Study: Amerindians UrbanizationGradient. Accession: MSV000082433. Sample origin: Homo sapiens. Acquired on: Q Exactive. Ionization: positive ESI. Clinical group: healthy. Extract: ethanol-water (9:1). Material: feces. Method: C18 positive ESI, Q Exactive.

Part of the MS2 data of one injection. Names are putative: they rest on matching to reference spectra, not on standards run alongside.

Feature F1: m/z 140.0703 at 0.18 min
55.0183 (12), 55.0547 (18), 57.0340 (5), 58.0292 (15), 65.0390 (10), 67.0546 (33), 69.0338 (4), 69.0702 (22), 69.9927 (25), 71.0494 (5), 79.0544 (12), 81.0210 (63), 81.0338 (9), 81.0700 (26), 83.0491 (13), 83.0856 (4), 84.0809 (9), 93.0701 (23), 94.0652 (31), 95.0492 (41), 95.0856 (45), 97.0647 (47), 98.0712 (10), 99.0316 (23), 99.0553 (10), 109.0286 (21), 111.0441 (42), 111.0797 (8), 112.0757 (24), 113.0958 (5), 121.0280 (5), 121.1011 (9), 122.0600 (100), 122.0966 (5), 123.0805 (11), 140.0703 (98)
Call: The ion is C7H10NO2+. (p = 0.98).
Annotated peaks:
- 140.0703 = C7H10NO2+ (precursor)
- 122.0600 = C7H8NO+ (loss of H2O)
- 112.0757 = C6H10NO+ (loss of CO)
- 111.0441 = C6H7O2+ (loss of CH3N)
- 109.0286 = C6H5O2+ (loss of CH5N)
- 97.0647 = C6H9O+ (loss of HNCO)
- 95.0492 = C6H7O+ (loss of CH3NO)
- 94.0652 = C6H8N+ (loss of CH2O2)
- 84.0809 = C5H10N+ (loss of C2O2)
- 83.0491 = C5H7O+ (loss of C2H3NO)
- 81.0700 = C6H9+ (loss of CHNO2)
- 81.0338 = C5H5O+ (loss of C2H5NO)
- 81.0210 = C4H3NO+•
- 79.0544 = C6H7+ (loss of CH3NO2)
- 71.0494 = C4H7O+ (loss of C3H3NO)
- 69.9927 = C2NO2+ (loss of C5H10)
- 69.0702 = C5H9+ (loss of C2HNO2)
- 69.0338 = C4H5O+ (loss of C3H5NO)
- 67.0546 = C5H7+ (loss of C2H3NO2)
- 65.0390 = C5H5+ (loss of C2H5NO2)
- 58.0292 = C2H4NO+ (loss of C5H6O)
- 57.0340 = C3H5O+ (loss of C4H5NO)
- 55.0547 = C4H7+ (loss of C3H3NO2)
- 55.0183 = C3H3O+ (loss of C4H7NO)

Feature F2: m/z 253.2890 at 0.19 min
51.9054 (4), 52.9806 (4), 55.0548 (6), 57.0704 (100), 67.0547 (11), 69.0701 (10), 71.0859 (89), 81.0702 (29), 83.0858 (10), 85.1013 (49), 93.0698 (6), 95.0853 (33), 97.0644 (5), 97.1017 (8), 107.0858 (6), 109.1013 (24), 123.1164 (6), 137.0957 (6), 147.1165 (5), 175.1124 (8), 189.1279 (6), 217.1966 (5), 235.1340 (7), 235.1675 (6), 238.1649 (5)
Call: The ion is C18H37+. (p = 1.00).
Annotated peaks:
- 97.1017 = C7H13+ (loss of C11H24)
- 85.1013 = C6H13+ (loss of C12H24)
- 83.0858 = C6H11+ (loss of C12H26)
- 71.0859 = C5H11+ (loss of C13H26)
- 69.0701 = C5H9+ (loss of C13H28)
- 57.0704 = C4H9+ (loss of C14H28)
- 55.0548 = C4H7+ (loss of C14H30)

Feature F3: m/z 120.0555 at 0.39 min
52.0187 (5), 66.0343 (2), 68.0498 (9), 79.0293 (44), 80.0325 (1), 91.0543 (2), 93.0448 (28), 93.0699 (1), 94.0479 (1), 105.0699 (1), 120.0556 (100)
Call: The ion is C6H6N3+. (p = 1.00).
Annotated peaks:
- 120.0556 = C6H6N3+ (precursor)
- 93.0448 = C5H5N2+ (loss of HCN)
- 79.0293 = C4H3N2+ (loss of C2H3N)
- 66.0343 = C4H4N+ (loss of C2H2N2)
- 52.0187 = C3H2N+ (loss of C3H4N2)

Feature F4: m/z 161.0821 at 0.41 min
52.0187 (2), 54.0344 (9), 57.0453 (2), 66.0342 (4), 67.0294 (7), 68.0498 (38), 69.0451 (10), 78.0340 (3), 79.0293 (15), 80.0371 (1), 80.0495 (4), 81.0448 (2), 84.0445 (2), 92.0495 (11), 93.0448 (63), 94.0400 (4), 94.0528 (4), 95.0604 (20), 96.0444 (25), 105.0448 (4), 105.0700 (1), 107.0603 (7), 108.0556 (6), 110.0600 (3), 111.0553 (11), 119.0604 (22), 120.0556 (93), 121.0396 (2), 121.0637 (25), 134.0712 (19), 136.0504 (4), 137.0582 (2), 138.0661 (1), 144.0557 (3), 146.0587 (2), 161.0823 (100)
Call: The ion is C8H9N4+. (p = 1.00).
Annotated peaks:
- 161.0823 = C8H9N4+ (precursor)
- 134.0712 = C7H8N3+ (loss of HCN)
- 121.0637 = C6H7N3+•
- 120.0556 = C6H6N3+ (loss of C2H3N)
- 119.0604 = C7H7N2+ (loss of CH2N2)
- 108.0556 = C5H6N3+ (loss of C3H3N)
- 107.0603 = C6H7N2+ (loss of C2H2N2)
- 95.0604 = C5H7N2+ (loss of C3H2N2)
- 94.0400 = C4H4N3+ (loss of C4H5N)
- 93.0448 = C5H5N2+ (loss of C3H4N2)
- 92.0495 = C6H6N+ (loss of C2H3N3)
- 79.0293 = C4H3N2+ (loss of C4H6N2)
- 69.0451 = C3H5N2+ (loss of C5H4N2)
- 68.0498 = C4H6N+ (loss of C4H3N3)
- 67.0294 = C3H3N2+ (loss of C5H6N2)
- 66.0342 = C4H4N+ (loss of C4H5N3)
- 54.0344 = C3H4N+ (loss of C5H5N3)

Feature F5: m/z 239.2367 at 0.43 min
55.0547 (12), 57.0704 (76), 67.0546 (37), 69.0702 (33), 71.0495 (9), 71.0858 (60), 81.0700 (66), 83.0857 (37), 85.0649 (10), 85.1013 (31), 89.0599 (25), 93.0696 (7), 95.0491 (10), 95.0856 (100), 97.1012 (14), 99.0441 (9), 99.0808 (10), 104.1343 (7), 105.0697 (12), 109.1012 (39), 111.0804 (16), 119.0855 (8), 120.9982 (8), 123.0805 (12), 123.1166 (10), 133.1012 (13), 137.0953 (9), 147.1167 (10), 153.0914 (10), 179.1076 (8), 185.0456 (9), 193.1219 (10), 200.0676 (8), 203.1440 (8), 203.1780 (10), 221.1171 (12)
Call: The ion is C16H31O+. Likely class: Fatty Acyls. (p = 1.00).
Annotated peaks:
- 123.1166 = C9H15+ (loss of C7H16O)
- 111.0804 = C7H11O+ (loss of C9H20)
- 109.1012 = C8H13+ (loss of C8H18O)
- 99.0808 = C6H11O+ (loss of C10H20)
- 97.1012 = C7H13+ (loss of C9H18O)
- 95.0856 = C7H11+ (loss of C9H20O)
- 93.0696 = C7H9+ (loss of C9H22O)
- 85.1013 = C6H13+ (loss of C10H18O)
- 85.0649 = C5H9O+ (loss of C11H22)
- 83.0857 = C6H11+ (loss of C10H20O)
- 81.0700 = C6H9+ (loss of C10H22O)
- 71.0858 = C5H11+ (loss of C11H20O)
- 71.0495 = C4H7O+ (loss of C12H24)
- 69.0702 = C5H9+ (loss of C11H22O)
- 67.0546 = C5H7+ (loss of C11H24O)
- 57.0704 = C4H9+ (loss of C12H22O)
- 55.0547 = C4H7+ (loss of C12H24O)

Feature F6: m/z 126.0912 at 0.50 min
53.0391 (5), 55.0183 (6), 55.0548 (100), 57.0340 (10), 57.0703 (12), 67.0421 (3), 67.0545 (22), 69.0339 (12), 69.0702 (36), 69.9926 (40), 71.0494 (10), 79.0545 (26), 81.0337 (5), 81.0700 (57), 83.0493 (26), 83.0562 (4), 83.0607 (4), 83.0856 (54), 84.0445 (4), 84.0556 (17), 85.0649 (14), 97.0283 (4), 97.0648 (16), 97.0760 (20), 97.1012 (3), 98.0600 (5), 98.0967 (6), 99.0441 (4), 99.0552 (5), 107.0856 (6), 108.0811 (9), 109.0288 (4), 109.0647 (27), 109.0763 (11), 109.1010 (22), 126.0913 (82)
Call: The ion is C7H12NO+. (p = 1.00).
Annotated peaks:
- 126.0913 = C7H12NO+ (precursor)
- 109.0647 = C7H9O+ (loss of NH3)
- 108.0811 = C7H10N+ (loss of H2O)
- 98.0967 = C6H12N+ (loss of CO)
- 98.0600 = C5H8NO+ (loss of C2H4)
- 97.0648 = C6H9O+ (loss of CH3N)
- 85.0649 = C5H9O+ (loss of C2H3N)
- 84.0445 = C4H6NO+ (loss of C3H6)
- 83.0856 = C6H11+ (loss of HNCO)
- 83.0493 = C5H7O+ (loss of C2H5N)
- 81.0700 = C6H9+ (loss of CH3NO)
- 81.0337 = C5H5O+ (loss of C2H7N)
- 79.0545 = C6H7+ (loss of CH5NO)
- 71.0494 = C4H7O+ (loss of C3H5N)
- 69.0702 = C5H9+ (loss of C2H3NO)
- 69.0339 = C4H5O+ (loss of C3H7N)
- 67.0545 = C5H7+ (loss of C2H5NO)
- 57.0703 = C4H9+ (loss of C3H3NO)
- 57.0340 = C3H5O+ (loss of C4H7N)
- 55.0548 = C4H7+ (loss of C3H5NO)
- 55.0183 = C3H3O+ (loss of C4H9N)
- 53.0391 = C4H5+ (loss of C3H7NO)

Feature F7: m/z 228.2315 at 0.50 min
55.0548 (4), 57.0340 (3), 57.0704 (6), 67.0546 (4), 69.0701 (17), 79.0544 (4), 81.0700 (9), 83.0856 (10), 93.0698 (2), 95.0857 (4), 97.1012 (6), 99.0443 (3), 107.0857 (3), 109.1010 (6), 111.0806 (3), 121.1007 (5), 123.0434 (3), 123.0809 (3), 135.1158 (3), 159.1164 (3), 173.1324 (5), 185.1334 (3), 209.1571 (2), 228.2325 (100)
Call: The ion is C14H30NO+. (p = 0.95).
Annotated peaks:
- 228.2325 = C14H30NO+ (precursor)
- 111.0806 = C7H11O+ (loss of C7H19N)
- 109.1010 = C8H13+ (loss of C6H17NO)
- 107.0857 = C8H11+ (loss of C6H19NO)
- 97.1012 = C7H13+ (loss of C7H17NO)
- 95.0857 = C7H11+ (loss of C7H19NO)
- 93.0698 = C7H9+ (loss of C7H21NO)
- 83.0856 = C6H11+ (loss of C8H19NO)
- 81.0700 = C6H9+ (loss of C8H21NO)
- 79.0544 = C6H7+ (loss of C8H23NO)
- 69.0701 = C5H9+ (loss of C9H21NO)
- 67.0546 = C5H7+ (loss of C9H23NO)
- 57.0704 = C4H9+ (loss of C10H21NO)
- 57.0340 = C3H5O+ (loss of C11H25N)
- 55.0548 = C4H7+ (loss of C10H23NO)

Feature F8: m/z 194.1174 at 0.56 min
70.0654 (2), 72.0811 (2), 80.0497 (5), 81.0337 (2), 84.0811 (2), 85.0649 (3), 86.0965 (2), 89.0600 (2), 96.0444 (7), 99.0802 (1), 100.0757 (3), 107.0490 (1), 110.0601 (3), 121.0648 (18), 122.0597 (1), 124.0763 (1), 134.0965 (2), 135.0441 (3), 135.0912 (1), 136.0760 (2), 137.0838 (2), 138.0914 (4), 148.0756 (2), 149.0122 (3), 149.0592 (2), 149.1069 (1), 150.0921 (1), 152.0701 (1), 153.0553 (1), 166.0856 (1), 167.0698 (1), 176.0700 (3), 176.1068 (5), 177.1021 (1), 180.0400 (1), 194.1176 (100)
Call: The ion is C11H16NO2+. (p = 0.99).
Annotated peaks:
- 194.1176 = C11H16NO2+ (precursor)
- 176.1068 = C11H14NO+ (loss of H2O)
- 166.0856 = C9H12NO2+ (loss of C2H4)
- 152.0701 = C8H10NO2+ (loss of C3H6)
- 150.0921 = C9H12NO+ (loss of C2H4O)
- 149.0592 = C9H9O2+ (loss of C2H7N)
- 148.0756 = C9H10NO+ (loss of C2H6O)
- 138.0914 = C8H12NO+ (loss of C3H4O)
- 136.0760 = C8H10NO+ (loss of C3H6O)
- 135.0441 = C8H7O2+ (loss of C3H9N)
- 134.0965 = C9H12N+ (loss of C2H4O2)
- 124.0763 = C7H10NO+ (loss of C4H6O)
- 122.0597 = C7H8NO+ (loss of C4H8O)
- 121.0648 = C8H9O+ (loss of C3H7NO)
- 110.0601 = C6H8NO+ (loss of C5H8O)
- 107.0490 = C7H7O+ (loss of C4H9NO)
- 100.0757 = C5H10NO+ (loss of C6H6O)
- 99.0802 = C6H11O+ (loss of C5H5NO)
- 96.0444 = C5H6NO+ (loss of C6H10O)
- 86.0965 = C5H12N+ (loss of C6H4O2)
- 85.0649 = C5H9O+ (loss of C6H7NO)
- 84.0811 = C5H10N+ (loss of C6H6O2)
- 81.0337 = C5H5O+ (loss of C6H11NO)
- 80.0497 = C5H6N+ (loss of C6H10O2)
- 72.0811 = C4H10N+ (loss of C7H6O2)
- 70.0654 = C4H8N+ (loss of C7H8O2)

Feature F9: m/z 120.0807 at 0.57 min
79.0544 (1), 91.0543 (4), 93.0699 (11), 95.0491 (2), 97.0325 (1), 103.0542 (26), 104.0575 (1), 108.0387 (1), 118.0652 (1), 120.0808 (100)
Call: The ion is C8H10N+. (p = 1.00).
Annotated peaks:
- 120.0808 = C8H10N+ (precursor)
- 103.0542 = C8H7+ (loss of NH3)
- 93.0699 = C7H9+ (loss of HCN)
- 91.0543 = C7H7+ (loss of CH3N)

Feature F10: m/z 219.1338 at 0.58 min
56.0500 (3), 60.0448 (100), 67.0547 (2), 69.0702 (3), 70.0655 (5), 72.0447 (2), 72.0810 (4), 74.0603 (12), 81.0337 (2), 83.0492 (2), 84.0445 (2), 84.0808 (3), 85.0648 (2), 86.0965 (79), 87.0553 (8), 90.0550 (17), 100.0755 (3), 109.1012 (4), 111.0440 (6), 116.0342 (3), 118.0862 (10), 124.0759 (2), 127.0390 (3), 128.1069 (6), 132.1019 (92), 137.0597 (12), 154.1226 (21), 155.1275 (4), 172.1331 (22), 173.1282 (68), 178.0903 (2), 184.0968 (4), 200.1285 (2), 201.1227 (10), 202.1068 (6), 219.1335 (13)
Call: C9H18N2O4, [M+H]+: Serylleucine or an isomer (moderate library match). CC(C)CC(NC(=O)C(N)CO)C(=O)O Could also be Ser-Ile (CCC(C)C(NC(=O)C(N)CO)C(=O)O). Belongs to Organic acids and derivatives > Carboxylic acids and derivatives.
Annotated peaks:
- 219.1335 = C9H19N2O4+ (precursor)
- 202.1068 = C9H16NO4+ (loss of NH3)
- 201.1227 = C9H17N2O3+ (loss of H2O)
- 184.0968 = C9H14NO3+ (loss of H2O + NH3)
- 173.1282 = C8H17N2O2+ (loss of CH2O2)
- 132.1019 = C6H14NO2+ (loss of C3H5NO2)
- 128.1069 = C7H14NO+ (loss of C2H5NO3)
- 90.0550 = C3H8NO2+ (loss of C6H11NO2)
- 87.0553 = C3H7N2O+ (loss of C6H12O3)
- 86.0965 = C5H12N+ (loss of C4H7NO4)
- 72.0810 = C4H10N+ (loss of C5H9NO4)
- 70.0655 = C4H8N+ (loss of C5H11NO4)
- 60.0448 = C2H6NO+ (loss of C7H13NO3)

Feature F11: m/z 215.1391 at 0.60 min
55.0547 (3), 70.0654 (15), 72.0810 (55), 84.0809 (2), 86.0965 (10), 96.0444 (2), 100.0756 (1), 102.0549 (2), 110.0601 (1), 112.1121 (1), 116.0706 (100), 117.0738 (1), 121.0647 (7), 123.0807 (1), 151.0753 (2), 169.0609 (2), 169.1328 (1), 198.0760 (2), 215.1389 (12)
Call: Putatively Valylproline (C10H18N2O3, [M+H]+): CC(C)C(N)C(=O)N1CCCC1C(=O)O.
Annotated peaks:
- 215.1389 = C10H19N2O3+ (precursor)
- 116.0706 = C5H10NO2+ from *N1CCCC1C(=O)O
- 86.0965 = C5H12N+ (loss of C5H7NO3)
- 84.0809 = C5H10N+ (loss of C5H9NO3)
- 72.0810 = C4H10N+ valine immonium
- 70.0654 = C4H8N+ pyrrolinium (proline/pyrrolidine immonium)
- 55.0547 = C4H7+ (loss of C6H12N2O3)

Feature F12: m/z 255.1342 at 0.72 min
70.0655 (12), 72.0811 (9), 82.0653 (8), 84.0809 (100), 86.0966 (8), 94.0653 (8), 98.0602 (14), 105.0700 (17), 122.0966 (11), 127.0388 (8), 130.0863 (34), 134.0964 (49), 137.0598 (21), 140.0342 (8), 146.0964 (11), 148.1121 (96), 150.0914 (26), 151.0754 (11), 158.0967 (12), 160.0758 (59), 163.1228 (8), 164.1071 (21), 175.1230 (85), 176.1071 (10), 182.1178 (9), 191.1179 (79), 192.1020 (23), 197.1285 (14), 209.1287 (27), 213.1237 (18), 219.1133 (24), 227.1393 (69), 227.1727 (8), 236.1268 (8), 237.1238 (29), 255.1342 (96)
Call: The ion is C12H19N2O4+. Likely class: Carboxylic acids and derivatives. (p = 0.99).
Chance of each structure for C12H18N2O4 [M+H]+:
- 0.06 Furosine, NC(CCCCNCC(=O)c1ccco1)C(=O)O
- 0.04 pyrraline, NC(CCCCn1c(C=O)ccc1CO)C(=O)O
- 0.90 something else
Annotated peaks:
- 255.1342 = C12H19N2O4+ (precursor)
- 237.1238 = C12H17N2O3+ (loss of H2O)
- 227.1393 = C11H19N2O3+ (loss of CO)
- 219.1133 = C12H15N2O2+ (loss of 2 H2O)
- 213.1237 = C10H17N2O3+ (loss of C2H2O)
- 209.1287 = C11H17N2O2+ (loss of CH2O2)
- 197.1285 = C10H17N2O2+ (loss of C2H2O2)
- 192.1020 = C11H14NO2+ (loss of CH5NO2)
- 191.1179 = C11H15N2O+ (loss of CH2O2 + H2O)
- 182.1178 = C10H16NO2+ (loss of C2H3NO2)
- 176.1071 = C11H14NO+ (loss of CH5NO3)
- 175.1230 = C11H15N2+ (loss of CH4O4)
- 164.1071 = C10H14NO+ (loss of C2H5NO3)
- 163.1228 = C10H15N2+ (loss of C2H4O4)
- 160.0758 = C10H10NO+ (loss of C2H9NO3)
- 158.0967 = C11H12N+ (loss of CH7NO4)
- 151.0754 = C9H11O2+ (loss of C3H8N2O2)
- 150.0914 = C9H12NO+ (loss of C3H7NO3)
- 148.1121 = C10H14N+ (loss of C2H5NO4)
- 146.0964 = C10H12N+ (loss of C2H7NO4)
- 140.0342 = C6H6NO3+ (loss of C6H13NO)
- 137.0598 = C8H9O2+ (loss of C4H10N2O2)
- 134.0964 = C9H12N+ (loss of C3H7NO4)
- 130.0863 = C6H12NO2+ (loss of C6H7NO2)
- 127.0388 = C6H7O3+ (loss of C6H12N2O)
- 122.0966 = C8H12N+ (loss of C4H7NO4)
- 105.0700 = C8H9+ (loss of C4H10N2O4)
- 98.0602 = C5H8NO+ (loss of C7H11NO3)
- 94.0653 = C6H8N+ (loss of C6H11NO4)
- 86.0966 = C5H12N+ (loss of C7H7NO4)
- 84.0809 = C5H10N+ (loss of C7H9NO4)
- 82.0653 = C5H8N+ (loss of C7H11NO4)
- 72.0811 = C4H10N+ (loss of C8H9NO4)
- 70.0655 = C4H8N+ (loss of C8H11NO4)

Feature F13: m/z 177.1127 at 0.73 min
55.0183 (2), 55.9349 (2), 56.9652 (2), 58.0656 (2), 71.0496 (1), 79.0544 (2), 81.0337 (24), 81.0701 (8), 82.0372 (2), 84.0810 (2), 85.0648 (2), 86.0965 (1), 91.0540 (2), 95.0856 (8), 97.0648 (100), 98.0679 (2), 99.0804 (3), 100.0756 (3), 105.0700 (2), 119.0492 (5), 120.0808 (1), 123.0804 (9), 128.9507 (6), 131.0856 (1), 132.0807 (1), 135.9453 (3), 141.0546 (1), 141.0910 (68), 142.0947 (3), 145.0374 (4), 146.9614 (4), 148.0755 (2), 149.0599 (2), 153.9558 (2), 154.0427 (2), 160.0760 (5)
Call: Ion C8H17O4+, likely [M+H]+ of C8H16O4; structure open. (p = 0.94).
Chance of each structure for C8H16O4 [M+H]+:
- 0.18 CC(O)C1(O)CCC(O)OC1C (in silico)
- 0.04 2,3-Dihydropyrenophorolic acid, CC(O)CCC(O)CCC(=O)O
- 0.78 something else
Annotated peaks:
- 141.0910 = C8H13O2+ (loss of 2 H2O)
- 123.0804 = C8H11O+ (loss of 3 H2O)
- 97.0648 = C6H9O+ (loss of C2H8O3)
- 95.0856 = C7H11+ (loss of CH6O4)
- 81.0701 = C6H9+ (loss of C2H8O4)
- 81.0337 = C5H5O+ (loss of C3H12O3)

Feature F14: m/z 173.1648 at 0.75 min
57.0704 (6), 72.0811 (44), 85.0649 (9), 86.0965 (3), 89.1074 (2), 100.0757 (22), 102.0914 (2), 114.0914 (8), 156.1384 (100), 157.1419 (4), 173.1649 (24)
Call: The ion is C9H21N2O+. Likely class: Carboximidic acids and derivatives. (p = 1.00).
Annotated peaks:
- 173.1649 = C9H21N2O+ (precursor)
- 156.1384 = C9H18NO+ (loss of NH3)
- 114.0914 = C6H12NO+ (loss of C3H9N)
- 100.0757 = C5H10NO+ (loss of C4H11N)
- 85.0649 = C5H9O+ (loss of C4H12N2)
- 72.0811 = C4H10N+ (loss of C5H11NO)
- 57.0704 = C4H9+ (loss of C5H12N2O)

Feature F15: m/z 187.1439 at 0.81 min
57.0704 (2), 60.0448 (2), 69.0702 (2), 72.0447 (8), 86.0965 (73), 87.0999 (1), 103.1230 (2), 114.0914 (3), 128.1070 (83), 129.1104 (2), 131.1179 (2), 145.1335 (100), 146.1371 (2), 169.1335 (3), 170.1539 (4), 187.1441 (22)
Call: C9H18N2O2, seen as [M+H]+. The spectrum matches N-(5-acetamidopentyl)acetamide, O=C(C)NCCCCCNC(C)=O (MSI level 2).
Annotated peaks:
- 187.1441 = C9H19N2O2+ (precursor)
- 169.1335 = C9H17N2O+ (loss of H2O)
- 145.1335 = C7H17N2O+ (loss of C2H2O)
- 131.1179 = C6H15N2O+ (loss of C3H4O)
- 128.1070 = C7H14NO+ from *CCCCCNC(C)=O
- 114.0914 = C6H12NO+ from *CCCCNC(C)=O
- 103.1230 = C5H15N2+ (loss of C4H4O2)
- 86.0965 = C5H12N+ (loss of C4H7NO2)
- 72.0447 = C3H6NO+ (loss of C6H13NO)
- 69.0702 = C5H9+ (loss of C4H10N2O2)
- 60.0448 = C2H6NO+ (loss of C7H13NO)

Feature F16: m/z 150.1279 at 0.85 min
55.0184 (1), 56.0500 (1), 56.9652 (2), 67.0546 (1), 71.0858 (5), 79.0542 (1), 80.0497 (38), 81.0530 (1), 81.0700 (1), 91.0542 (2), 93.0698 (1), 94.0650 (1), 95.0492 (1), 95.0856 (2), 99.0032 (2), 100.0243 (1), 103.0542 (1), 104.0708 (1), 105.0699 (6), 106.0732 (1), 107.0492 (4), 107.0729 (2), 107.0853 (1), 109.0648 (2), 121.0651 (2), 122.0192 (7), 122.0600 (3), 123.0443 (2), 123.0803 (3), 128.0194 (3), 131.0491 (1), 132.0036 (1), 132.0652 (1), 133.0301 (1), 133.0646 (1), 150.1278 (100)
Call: The ion is C10H16N+. (p = 0.95).
Annotated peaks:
- 150.1278 = C10H16N+ (precursor)
- 105.0699 = C8H9+ (loss of C2H7N)
- 95.0856 = C7H11+ (loss of C3H5N)
- 91.0542 = C7H7+ (loss of C3H9N)
- 80.0497 = C5H6N+ (loss of C5H10)
- 71.0858 = C5H11+ (loss of C5H5N)

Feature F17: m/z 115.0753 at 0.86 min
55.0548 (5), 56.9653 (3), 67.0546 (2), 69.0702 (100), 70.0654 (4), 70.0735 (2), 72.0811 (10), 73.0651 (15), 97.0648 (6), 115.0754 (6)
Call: Ion C6H11O2+, likely [M+H]+ of C6H10O2; structure open. Likely class: Lactones. (p = 0.99).
Chance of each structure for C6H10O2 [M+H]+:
- 0.27 Caprolactone, O=C1CCCCCO1
- 0.05 5-Hexanolide, CC1CCCC(=O)O1
- 0.04 Gamma-Caprolactone, CCC1CCC(=O)O1
- 0.64 something else
Annotated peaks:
- 115.0754 = C6H11O2+ (precursor)
- 97.0648 = C6H9O+ (loss of H2O)
- 73.0651 = C4H9O+ (loss of C2H2O)
- 69.0702 = C5H9+ (loss of CH2O2)
- 55.0548 = C4H7+ (loss of C2H4O2)

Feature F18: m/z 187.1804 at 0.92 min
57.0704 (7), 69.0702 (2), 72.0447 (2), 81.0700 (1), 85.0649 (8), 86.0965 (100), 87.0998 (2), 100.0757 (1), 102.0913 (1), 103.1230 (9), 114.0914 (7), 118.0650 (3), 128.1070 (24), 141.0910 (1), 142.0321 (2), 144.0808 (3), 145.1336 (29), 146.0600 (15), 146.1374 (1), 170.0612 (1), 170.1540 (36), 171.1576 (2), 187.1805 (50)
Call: Ion C10H23N2O+, likely [M+H]+ of C10H22N2O; structure open. (p = 0.95).
Chance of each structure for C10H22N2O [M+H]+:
- 0.06 C5:0 Cadaverine, CCCCC(=O)NCCCCCN (in silico)
- 0.05 N-(5-aminopentyl)-3-methylbutanamide, CC(C)CC(=O)NCCCCCN (in silico)
- 0.89 something else
Annotated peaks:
- 187.1805 = C10H23N2O+ (precursor)
- 170.1540 = C10H20NO+ (loss of NH3)
- 145.1336 = C7H17N2O+ (loss of C3H6)
- 128.1070 = C7H14NO+ (loss of C3H9N)
- 114.0914 = C6H12NO+ (loss of C4H11N)
- 103.1230 = C5H15N2+ (loss of C5H8O)
- 86.0965 = C5H12N+ (loss of C5H11NO)
- 85.0649 = C5H9O+ (loss of C5H14N2)
- 57.0704 = C4H9+ (loss of C6H14N2O)
